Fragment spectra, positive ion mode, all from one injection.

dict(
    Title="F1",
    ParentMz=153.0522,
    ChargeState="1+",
    ms2=[(93.070,281),(97.065,252,"C6H9O+ loss of C2O2"),(107.086,370),(109.101,371),(111.044,999,"C6H7O2+ loss of C2H2O"),(121.029,263,"C7H5O2+ loss of CH4O"),(125.060,864,"C7H9O2+ loss of CO"),(134.997,243),(135.117,376),(153.055,839,"precursor")]
)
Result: The ion is C8H9O3+. (p = 0.92). Observed at 305 s.

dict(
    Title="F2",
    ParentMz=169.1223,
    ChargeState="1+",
    ms2=[(81.070,232,"C6H9+ loss of C4H8O2"),(85.059,957),(97.008,201),(107.086,999,"C8H11+ loss of C2H6O2"),(109.065,205,"C7H9O+ loss of C3H8O"),(109.101,308,"C8H13+ loss of C2H4O2"),(123.117,397,"C9H15+ loss of CH2O2"),(133.101,188,"C10H13+ loss of 2 H2O"),(151.112,496,"C10H15O+ loss of H2O"),(169.122,220,"precursor")]
)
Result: C10H17O2+; most likely C10H16O2 as [M+H]+. No structure assigned. (p = 0.95). Observed at 305 s.

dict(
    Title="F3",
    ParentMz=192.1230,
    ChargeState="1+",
    ms2=[(74.060,211,"C3H8NO+"),(98.060,241,"C5H8NO+ loss of C3H10O3"),(99.044,92,"C5H7O2+ loss of C3H11NO2"),(102.055,109,"C4H8NO2+ loss of C4H10O2"),(114.091,141,"C6H12NO+ loss of C2H6O3"),(118.086,368,"C5H12NO2+ loss of C3H6O2"),(142.087,256,"C7H12NO2+ loss of CH6O2"),(160.097,834,"C7H14NO3+ loss of CH4O"),(174.113,450,"C8H16NO3+ loss of H2O"),(192.123,999,"precursor")]
)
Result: C8H18NO4+; most likely C8H17NO4 as [M+H]+. No structure assigned. (p = 0.94). Observed at 307 s.

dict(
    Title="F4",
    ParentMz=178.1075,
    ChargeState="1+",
    ms2=[(60.045,154,"C2H6NO+"),(72.044,150,"C3H6NO+"),(74.060,184,"C3H8NO+"),(84.044,294,"C4H6NO+ loss of C3H10O3"),(100.076,198,"C5H10NO+ loss of C2H6O3"),(118.086,190,"C5H12NO2+ loss of C2H4O2"),(128.071,259,"C6H10NO2+ loss of CH6O2"),(146.081,999,"C6H12NO3+ loss of CH4O"),(160.097,807,"C7H14NO3+ loss of H2O"),(178.108,871,"precursor")]
)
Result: C7H16NO4+; most likely C7H15NO4 as [M+H]+. No structure assigned. Likely class: Organooxygen compounds. (p = 0.95). Observed at 309 s.

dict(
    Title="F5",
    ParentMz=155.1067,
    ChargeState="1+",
    ms2=[(67.054,413,"C5H7+ loss of C4H8O2"),(81.070,382,"C6H9+ loss of C3H6O2"),(93.070,159,"C7H9+ loss of C2H6O2"),(95.086,754,"C7H11+ loss of C2H4O2"),(109.101,999,"C8H13+ loss of CH2O2"),(119.019,265),(137.030,188),(137.096,457,"C9H13O+ loss of H2O"),(137.133,173),(155.107,338,"precursor")]
)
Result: C9H15O2+; most likely C9H14O2 as [M+H]+. No structure assigned. (p = 0.81). Observed at 310 s.
Structure candidates for C9H14O2 [M+H]+, most likely first: 5-pent-1-enyloxolan-2-one, CCCC=CC1CCC(=O)O1, p=0.18 | not listed, p=0.82

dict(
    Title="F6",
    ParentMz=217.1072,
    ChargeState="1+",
    ms2=[(69.070,185,"C5H9+"),(82.945,82),(89.060,114,"C4H9O2+"),(111.044,261,"C6H7O2+"),(111.117,359,"C8H15+"),(129.055,121,"C6H9O3+ loss of C4H8O2"),(155.070,501,"C8H11O3+ loss of C2H6O2"),(173.081,584,"C8H13O4+ loss of C2H4O"),(199.096,82,"C10H15O4+ loss of H2O"),(217.106,999,"precursor")]
)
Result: C10H17O5+; most likely C10H16O5 as [M+H]+. No structure assigned. (p = 0.82). Observed at 311 s.
Structure candidates, most likely first: Lactone G (AA-DEG), O=C1CCCCC(=O)OCCOCCO1 as [M+H]+, p=0.32 | bis(2-hydroxyethyl) hexanedioate, O=C(CCCCC(=O)OCCO)OCCO as [M+H-H2O]+, p=0.08 | not listed, p=0.60

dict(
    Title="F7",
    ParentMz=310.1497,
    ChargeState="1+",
    ms2=[(74.060,84,"C3H8NO+"),(116.071,83,"C5H10NO2+"),(130.086,200,"C6H12NO2+"),(146.081,134,"C6H12NO3+"),(158.081,132,"C7H12NO3+"),(218.103,119,"C9H16NO5+ loss of C3H8O3"),(260.113,132,"C11H18NO6+ loss of CH6O2"),(278.124,202,"C11H20NO7+ loss of CH4O"),(292.139,435,"C12H22NO7+ loss of H2O"),(310.149,999,"precursor")]
)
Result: C12H24NO8+; most likely C12H23NO8 as [M+H]+. No structure assigned. Likely class: Organooxygen compounds. (p = 0.95). Observed at 311 s.

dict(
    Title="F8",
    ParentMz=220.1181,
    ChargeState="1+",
    ms2=[(85.029,367,"C4H5O2+"),(111.044,409,"C6H7O2+"),(128.071,678,"C6H10NO2+ loss of C3H8O3"),(146.081,273,"C6H12NO3+ loss of C3H6O2"),(170.081,999,"C8H12NO3+ loss of CH6O2"),(188.092,861,"C8H14NO4+ loss of CH4O"),(188.128,281),(202.107,231,"C9H16NO4+ loss of H2O"),(205.159,312),(220.118,731,"precursor")]
)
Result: C9H18NO5+; most likely C9H17NO5 as [M+H]+. No structure assigned. Likely class: Organooxygen compounds. (p = 0.97). Observed at 312 s.

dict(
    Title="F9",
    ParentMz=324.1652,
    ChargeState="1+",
    ms2=[(116.071,96,"C5H10NO2+"),(130.086,213,"C6H12NO2+"),(146.081,229,"C6H12NO3+"),(160.097,227,"C7H14NO3+"),(219.050,146),(274.128,88,"C12H20NO6+ loss of CH6O2"),(288.143,85),(292.140,395,"C12H22NO7+ loss of CH4O"),(306.155,443,"C13H24NO7+ loss of H2O"),(324.165,999,"precursor")]
)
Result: C13H26NO8+; most likely C13H25NO8 as [M+H]+. No structure assigned. (p = 0.91). Observed at 315 s.

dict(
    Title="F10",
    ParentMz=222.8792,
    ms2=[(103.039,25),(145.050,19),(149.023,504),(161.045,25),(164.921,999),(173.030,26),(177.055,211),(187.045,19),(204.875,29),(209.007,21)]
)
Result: Unknown. Observed at 320 s.

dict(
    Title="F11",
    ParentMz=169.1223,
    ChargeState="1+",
    ms2=[(85.059,960),(93.070,205,"C7H9+ loss of C3H8O2"),(97.008,207),(107.086,999,"C8H11+ loss of C2H6O2"),(109.065,254,"C7H9O+ loss of C3H8O"),(109.101,320,"C8H13+ loss of C2H4O2"),(123.117,366,"C9H15+ loss of CH2O2"),(133.101,202,"C10H13+ loss of 2 H2O"),(151.112,521,"C10H15O+ loss of H2O"),(169.122,227,"precursor")]
)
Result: C10H17O2+; most likely C10H16O2 as [M+H]+. No structure assigned. (p = 0.95). Observed at 327 s.

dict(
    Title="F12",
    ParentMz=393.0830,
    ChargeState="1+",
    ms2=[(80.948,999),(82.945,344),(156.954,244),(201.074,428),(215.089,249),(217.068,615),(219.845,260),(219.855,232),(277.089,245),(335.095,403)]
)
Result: No annotation. Observed at 329 s.

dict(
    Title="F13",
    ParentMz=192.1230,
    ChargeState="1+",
    ms2=[(74.060,244,"C3H8NO+"),(84.044,107,"C4H6NO+"),(98.060,214,"C5H8NO+ loss of C3H10O3"),(102.055,102,"C4H8NO2+ loss of C4H10O2"),(114.091,125,"C6H12NO+ loss of C2H6O3"),(118.086,363,"C5H12NO2+ loss of C3H6O2"),(142.086,172,"C7H12NO2+ loss of CH6O2"),(160.097,746,"C7H14NO3+ loss of CH4O"),(174.113,422,"C8H16NO3+ loss of H2O"),(192.123,999,"precursor")]
)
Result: C8H18NO4+; most likely C8H17NO4 as [M+H]+. No structure assigned. (p = 0.94). Observed at 329 s.

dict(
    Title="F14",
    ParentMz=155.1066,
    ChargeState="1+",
    ms2=[(67.054,373,"C5H7+ loss of C4H8O2"),(81.070,383,"C6H9+ loss of C3H6O2"),(95.086,727,"C7H11+ loss of C2H4O2"),(109.065,152,"C7H9O+ loss of C2H6O"),(109.101,999,"C8H13+ loss of CH2O2"),(119.019,201),(137.029,195),(137.096,402,"C9H13O+ loss of H2O"),(137.133,160),(155.107,285,"precursor")]
)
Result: C9H15O2+; most likely C9H14O2 as [M+H]+. No structure assigned. (p = 0.82). Observed at 331 s.
Structure candidates for C9H14O2 [M+H]+, most likely first: 5-pent-1-enyloxolan-2-one, CCCC=CC1CCC(=O)O1, p=0.18 | not listed, p=0.82

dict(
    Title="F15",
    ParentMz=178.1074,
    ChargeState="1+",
    ms2=[(74.060,175,"C3H8NO+"),(84.045,281,"C4H6NO+ loss of C3H10O3"),(86.060,191,"C4H8NO+ loss of C3H8O3"),(100.076,172,"C5H10NO+ loss of C2H6O3"),(118.086,215,"C5H12NO2+ loss of C2H4O2"),(128.071,215,"C6H10NO2+ loss of CH6O2"),(146.081,999,"C6H12NO3+ loss of CH4O"),(150.027,210),(160.097,738,"C7H14NO3+ loss of H2O"),(178.108,867,"precursor")]
)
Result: C7H16NO4+; most likely C7H15NO4 as [M+H]+. No structure assigned. Likely class: Organooxygen compounds. (p = 0.95). Observed at 331 s.

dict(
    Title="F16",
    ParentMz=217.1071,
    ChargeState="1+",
    ms2=[(69.070,191,"C5H9+"),(82.945,84),(89.060,94,"C4H9O2+"),(111.044,237,"C6H7O2+"),(111.117,318,"C8H15+"),(129.055,105,"C6H9O3+ loss of C4H8O2"),(155.070,485,"C8H11O3+ loss of C2H6O2"),(173.081,538,"C8H13O4+ loss of C2H4O"),(206.044,99),(217.106,999,"precursor")]
)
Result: C10H17O5+; most likely C10H16O5 as [M+H]+. No structure assigned. (p = 0.82). Observed at 332 s.
Structure candidates, most likely first: Lactone G (AA-DEG), O=C1CCCCC(=O)OCCOCCO1 as [M+H]+, p=0.32 | bis(2-hydroxyethyl) hexanedioate, O=C(CCCCC(=O)OCCO)OCCO as [M+H-H2O]+, p=0.08 | not listed, p=0.60

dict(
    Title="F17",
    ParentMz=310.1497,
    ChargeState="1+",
    ms2=[(116.071,122,"C5H10NO2+"),(130.086,238,"C6H12NO2+"),(146.081,110,"C6H12NO3+"),(158.081,179,"C7H12NO3+"),(216.240,210),(218.102,128,"C9H16NO5+ loss of C3H8O3"),(274.129,104,"C12H20NO6+ loss of 2 H2O"),(278.123,206,"C11H20NO7+ loss of CH4O"),(292.139,528,"C12H22NO7+ loss of H2O"),(310.149,999,"precursor")]
)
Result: C12H24NO8+; most likely C12H23NO8 as [M+H]+. No structure assigned. Likely class: Organooxygen compounds. (p = 0.94). Observed at 333 s.

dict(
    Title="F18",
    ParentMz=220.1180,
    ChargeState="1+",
    ms2=[(85.028,264,"C4H5O2+"),(111.044,290,"C6H7O2+"),(126.055,281,"C6H8NO2+ loss of C3H10O3"),(128.071,683,"C6H10NO2+ loss of C3H8O3"),(170.081,999,"C8H12NO3+ loss of CH6O2"),(188.092,827,"C8H14NO4+ loss of CH4O"),(188.128,236),(202.107,427,"C9H16NO4+ loss of H2O"),(205.159,294),(220.118,824,"precursor")]
)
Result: C9H18NO5+; most likely C9H17NO5 as [M+H]+. No structure assigned. Likely class: Organooxygen compounds. (p = 0.98). Observed at 334 s.

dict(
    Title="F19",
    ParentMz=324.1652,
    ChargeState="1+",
    ms2=[(84.044,113,"C4H6NO+"),(118.086,147,"C5H12NO2+"),(130.086,285,"C6H12NO2+"),(146.081,226,"C6H12NO3+"),(160.097,197,"C7H14NO3+"),(218.813,141),(274.129,135,"C12H20NO6+ loss of CH6O2"),(292.139,425,"C12H22NO7+ loss of CH4O"),(306.155,550,"C13H24NO7+ loss of H2O"),(324.164,999,"precursor")]
)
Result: C13H26NO8+; most likely C13H25NO8 as [M+H]+. No structure assigned. (p = 0.92). Observed at 337 s.

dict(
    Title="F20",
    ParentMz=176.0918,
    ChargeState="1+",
    ms2=[(74.060,317,"C3H8NO+"),(84.044,592,"C4H6NO+ loss of C3H8O3"),(102.055,204,"C4H8NO2+ loss of C3H6O2"),(116.071,999,"C5H10NO2+ loss of C2H4O2"),(117.055,734,"C5H9O3+ loss of C2H5NO"),(118.086,330,"C5H12NO2+ loss of C2H2O2"),(144.066,766,"C6H10NO3+ loss of CH4O"),(144.102,808),(158.081,317,"C7H12NO3+ loss of H2O"),(176.092,808,"precursor")]
)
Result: C7H14NO4+; most likely C7H13NO4 as [M+H]+. No structure assigned. Likely class: Carboxylic acids and derivatives. (p = 0.93). Observed at 338 s.

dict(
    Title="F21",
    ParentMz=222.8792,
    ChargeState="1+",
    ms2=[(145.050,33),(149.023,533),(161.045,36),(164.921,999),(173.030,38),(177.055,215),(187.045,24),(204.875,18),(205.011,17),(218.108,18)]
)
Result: No annotation. Observed at 343 s.

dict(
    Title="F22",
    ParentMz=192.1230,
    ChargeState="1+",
    ms2=[(74.060,197,"C3H8NO+"),(84.044,101,"C4H6NO+"),(98.060,250,"C5H8NO+ loss of C3H10O3"),(102.055,100,"C4H8NO2+ loss of C4H10O2"),(114.092,131,"C6H12NO+ loss of C2H6O3"),(118.086,367,"C5H12NO2+ loss of C3H6O2"),(142.086,210,"C7H12NO2+ loss of CH6O2"),(160.097,767,"C7H14NO3+ loss of CH4O"),(174.113,406,"C8H16NO3+ loss of H2O"),(192.123,999,"precursor")]
)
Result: C8H18NO4+; most likely C8H17NO4 as [M+H]+. No structure assigned. (p = 0.93). Observed at 351 s.

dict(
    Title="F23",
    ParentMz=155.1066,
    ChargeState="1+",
    ms2=[(67.054,327,"C5H7+ loss of C4H8O2"),(81.070,400,"C6H9+ loss of C3H6O2"),(93.070,138,"C7H9+ loss of C2H6O2"),(95.086,671,"C7H11+ loss of C2H4O2"),(109.101,999,"C8H13+ loss of CH2O2"),(119.019,278),(119.086,154,"C9H11+ loss of 2 H2O"),(137.030,222),(137.096,393,"C9H13O+ loss of H2O"),(155.107,320,"precursor")]
)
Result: C9H15O2+; most likely C9H14O2 as [M+H]+. No structure assigned. (p = 0.81). Observed at 352 s.
Structure candidates for C9H14O2 [M+H]+, most likely first: 5-pent-1-enyloxolan-2-one, CCCC=CC1CCC(=O)O1, p=0.17 | not listed, p=0.83

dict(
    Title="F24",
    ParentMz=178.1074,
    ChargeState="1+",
    ms2=[(74.060,180,"C3H8NO+"),(84.044,233,"C4H6NO+ loss of C3H10O3"),(86.060,151,"C4H8NO+ loss of C3H8O3"),(98.060,145,"C5H8NO+ loss of C2H8O3"),(100.076,180,"C5H10NO+ loss of C2H6O3"),(118.086,213,"C5H12NO2+ loss of C2H4O2"),(128.071,217,"C6H10NO2+ loss of CH6O2"),(146.081,999,"C6H12NO3+ loss of CH4O"),(160.097,795,"C7H14NO3+ loss of H2O"),(178.107,834,"precursor")]
)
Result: C7H16NO4+; most likely C7H15NO4 as [M+H]+. No structure assigned. Likely class: Organooxygen compounds. (p = 0.95). Observed at 353 s.

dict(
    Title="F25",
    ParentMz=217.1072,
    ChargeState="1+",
    ms2=[(69.070,163,"C5H9+"),(82.945,80),(89.060,112,"C4H9O2+"),(111.044,226,"C6H7O2+"),(111.117,356,"C8H15+"),(129.055,105,"C6H9O3+ loss of C4H8O2"),(155.070,437,"C8H11O3+ loss of C2H6O2"),(173.081,571,"C8H13O4+ loss of C2H4O"),(206.044,124),(217.106,999,"precursor")]
)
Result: C10H17O5+; most likely C10H16O5 as [M+H]+. No structure assigned. (p = 0.82). Observed at 353 s.
Structure candidates, most likely first: Lactone G (AA-DEG), O=C1CCCCC(=O)OCCOCCO1 as [M+H]+, p=0.32 | bis(2-hydroxyethyl) hexanedioate, O=C(CCCCC(=O)OCCO)OCCO as [M+H-H2O]+, p=0.08 | not listed, p=0.60

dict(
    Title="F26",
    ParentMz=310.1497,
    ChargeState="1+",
    ms2=[(74.060,99,"C3H8NO+"),(130.086,248,"C6H12NO2+"),(158.082,96,"C7H12NO3+"),(216.245,169),(218.103,135,"C9H16NO5+ loss of C3H8O3"),(260.113,117,"C11H18NO6+ loss of CH6O2"),(274.129,176,"C12H20NO6+ loss of 2 H2O"),(278.124,141,"C11H20NO7+ loss of CH4O"),(292.139,611,"C12H22NO7+ loss of H2O"),(310.149,999,"precursor")]
)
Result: C12H24NO8+; most likely C12H23NO8 as [M+H]+. No structure assigned. Likely class: Organooxygen compounds. (p = 0.95). Observed at 355 s.

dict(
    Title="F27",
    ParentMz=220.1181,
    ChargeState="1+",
    ms2=[(85.028,273,"C4H5O2+"),(111.044,318,"C6H7O2+"),(126.055,244,"C6H8NO2+ loss of C3H10O3"),(128.071,693,"C6H10NO2+ loss of C3H8O3"),(148.048,433),(170.081,999,"C8H12NO3+ loss of CH6O2"),(188.092,748,"C8H14NO4+ loss of CH4O"),(202.108,275,"C9H16NO4+ loss of H2O"),(205.159,364),(220.118,714,"precursor")]
)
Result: C9H18NO5+; most likely C9H17NO5 as [M+H]+. No structure assigned. Likely class: Organooxygen compounds. (p = 0.97). Observed at 358 s.

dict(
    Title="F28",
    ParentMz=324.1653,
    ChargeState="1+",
    ms2=[(74.060,150,"C3H8NO+"),(130.086,281,"C6H12NO2+"),(146.081,232,"C6H12NO3+"),(160.097,243,"C7H14NO3+"),(219.806,121),(274.128,172,"C12H20NO6+ loss of CH6O2"),(288.144,120,"C13H22NO6+ loss of 2 H2O"),(292.140,336,"C12H22NO7+ loss of CH4O"),(306.155,573,"C13H24NO7+ loss of H2O"),(324.164,999,"precursor")]
)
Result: C13H26NO8+; most likely C13H25NO8 as [M+H]+. No structure assigned. (p = 0.90). Observed at 359 s.

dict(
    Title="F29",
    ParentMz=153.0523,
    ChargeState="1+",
    ms2=[(93.070,210),(97.065,217,"C6H9O+ loss of C2O2"),(107.086,295),(109.101,288),(111.044,999,"C6H7O2+ loss of C2H2O"),(116.986,253),(125.060,831,"C7H9O2+ loss of CO"),(134.997,579),(135.117,315),(153.055,893,"precursor")]
)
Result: The ion is C8H9O3+. (p = 0.92). Observed at 367 s.

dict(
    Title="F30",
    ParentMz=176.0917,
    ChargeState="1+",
    ms2=[(74.060,272,"C3H8NO+"),(84.044,529,"C4H6NO+ loss of C3H8O3"),(102.055,260,"C4H8NO2+ loss of C3H6O2"),(116.071,807,"C5H10NO2+ loss of C2H4O2"),(117.055,999,"C5H9O3+ loss of C2H5NO"),(118.086,221,"C5H12NO2+ loss of C2H2O2"),(144.066,606,"C6H10NO3+ loss of CH4O"),(144.102,827),(158.081,278,"C7H12NO3+ loss of H2O"),(176.092,695,"precursor")]
)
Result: C7H14NO4+; most likely C7H13NO4 as [M+H]+. No structure assigned. Likely class: Carboxylic acids and derivatives. (p = 0.93). Observed at 370 s.

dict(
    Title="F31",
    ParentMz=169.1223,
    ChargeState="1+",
    ms2=[(81.070,214,"C6H9+ loss of C4H8O2"),(85.059,508),(93.070,183,"C7H9+ loss of C3H8O2"),(107.086,999,"C8H11+ loss of C2H6O2"),(109.065,214,"C7H9O+ loss of C3H8O"),(109.101,277,"C8H13+ loss of C2H4O2"),(123.117,422,"C9H15+ loss of CH2O2"),(133.101,175,"C10H13+ loss of 2 H2O"),(151.112,503,"C10H15O+ loss of H2O"),(169.122,218,"precursor")]
)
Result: C10H17O2+; most likely C10H16O2 as [M+H]+. No structure assigned. (p = 0.95). Observed at 371 s.

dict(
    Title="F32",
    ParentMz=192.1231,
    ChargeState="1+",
    ms2=[(74.060,220,"C3H8NO+"),(84.044,97,"C4H6NO+"),(98.060,217,"C5H8NO+ loss of C3H10O3"),(102.055,146,"C4H8NO2+ loss of C4H10O2"),(114.091,107,"C6H12NO+ loss of C2H6O3"),(118.086,302,"C5H12NO2+ loss of C3H6O2"),(142.087,205,"C7H12NO2+ loss of CH6O2"),(160.097,999,"C7H14NO3+ loss of CH4O"),(174.113,341,"C8H16NO3+ loss of H2O"),(192.123,927,"precursor")]
)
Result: C8H18NO4+; most likely C8H17NO4 as [M+H]+. No structure assigned. (p = 0.94). Observed at 372 s.

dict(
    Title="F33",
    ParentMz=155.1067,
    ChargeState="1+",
    ms2=[(67.054,304,"C5H7+ loss of C4H8O2"),(81.070,372,"C6H9+ loss of C3H6O2"),(93.070,141,"C7H9+ loss of C2H6O2"),(95.086,680,"C7H11+ loss of C2H4O2"),(109.101,999,"C8H13+ loss of CH2O2"),(119.086,148,"C9H11+ loss of 2 H2O"),(137.012,121),(137.096,358,"C9H13O+ loss of H2O"),(137.133,118),(155.107,283,"precursor")]
)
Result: C9H15O2+; most likely C9H14O2 as [M+H]+. No structure assigned. (p = 0.81). Observed at 373 s.
Structure candidates for C9H14O2 [M+H]+, most likely first: 5-pent-1-enyloxolan-2-one, CCCC=CC1CCC(=O)O1, p=0.18 | not listed, p=0.82

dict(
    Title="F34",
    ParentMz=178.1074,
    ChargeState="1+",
    ms2=[(72.045,168,"C3H6NO+"),(84.044,270,"C4H6NO+ loss of C3H10O3"),(86.060,145,"C4H8NO+ loss of C3H8O3"),(104.071,169,"C4H10NO2+ loss of C3H6O2"),(118.086,147,"C5H12NO2+ loss of C2H4O2"),(128.071,197,"C6H10NO2+ loss of CH6O2"),(146.081,999,"C6H12NO3+ loss of CH4O"),(150.027,129),(160.097,488,"C7H14NO3+ loss of H2O"),(178.107,571,"precursor")]
)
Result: C7H16NO4+; most likely C7H15NO4 as [M+H]+. No structure assigned. Likely class: Organooxygen compounds. (p = 0.95). Observed at 375 s.

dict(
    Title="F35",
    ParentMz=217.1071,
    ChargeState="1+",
    ms2=[(69.070,247,"C5H9+"),(89.060,132,"C4H9O2+"),(111.044,291,"C6H7O2+"),(111.117,453,"C8H15+"),(129.055,145,"C6H9O3+ loss of C4H8O2"),(155.070,667,"C8H11O3+ loss of C2H6O2"),(173.081,774,"C8H13O4+ loss of C2H4O"),(187.108,77),(199.097,88,"C10H15O4+ loss of H2O"),(217.107,999,"precursor")]
)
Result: C10H17O5+; most likely C10H16O5 as [M+H]+. No structure assigned. (p = 0.81). Observed at 375 s.
Structure candidates, most likely first: Lactone G (AA-DEG), O=C1CCCCC(=O)OCCOCCO1 as [M+H]+, p=0.32 | bis(2-hydroxyethyl) hexanedioate, O=C(CCCCC(=O)OCCO)OCCO as [M+H-H2O]+, p=0.08 | not listed, p=0.60

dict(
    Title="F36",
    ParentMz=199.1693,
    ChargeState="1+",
    ms2=[(55.055,154,"C4H7+"),(69.070,882,"C5H9+"),(80.948,530),(82.945,325),(83.086,206,"C6H11+"),(97.101,142,"C7H13+"),(111.117,999,"C8H15+ loss of C4H8O2"),(123.081,142),(163.148,147,"C12H19+ loss of 2 H2O"),(199.170,139,"precursor")]
)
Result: The ion is C12H23O2+. (p = 1.00). Observed at 375 s.

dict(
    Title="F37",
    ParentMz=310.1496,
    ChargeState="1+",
    ms2=[(116.071,157,"C5H10NO2+"),(130.086,271,"C6H12NO2+"),(146.081,179,"C6H12NO3+"),(158.082,193,"C7H12NO3+"),(220.009,93),(260.113,88,"C11H18NO6+ loss of CH6O2"),(274.129,149,"C12H20NO6+ loss of 2 H2O"),(278.124,225,"C11H20NO7+ loss of CH4O"),(292.139,663,"C12H22NO7+ loss of H2O"),(310.149,999,"precursor")]
)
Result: C12H24NO8+; most likely C12H23NO8 as [M+H]+. No structure assigned. Likely class: Organooxygen compounds. (p = 0.96). Observed at 376 s.

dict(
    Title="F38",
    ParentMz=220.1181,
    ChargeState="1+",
    ms2=[(83.049,227,"C5H7O+"),(111.044,343,"C6H7O2+"),(126.055,200,"C6H8NO2+ loss of C3H10O3"),(128.071,666,"C6H10NO2+ loss of C3H8O3"),(146.081,184,"C6H12NO3+ loss of C3H6O2"),(170.081,999,"C8H12NO3+ loss of CH6O2"),(188.092,630,"C8H14NO4+ loss of CH4O"),(202.107,287,"C9H16NO4+ loss of H2O"),(205.159,347),(220.118,539,"precursor")]
)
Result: C9H18NO5+; most likely C9H17NO5 as [M+H]+. No structure assigned. Likely class: Organooxygen compounds. (p = 0.98). Observed at 380 s.

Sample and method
Source given for the study: environmental samples
Study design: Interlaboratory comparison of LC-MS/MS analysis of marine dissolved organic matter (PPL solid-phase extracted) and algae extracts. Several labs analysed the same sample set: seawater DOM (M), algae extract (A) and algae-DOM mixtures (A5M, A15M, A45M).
Method: laboratory 24
Material: algae extract 5% in marine DOM
Extract: PPL solid-phase extraction
Project: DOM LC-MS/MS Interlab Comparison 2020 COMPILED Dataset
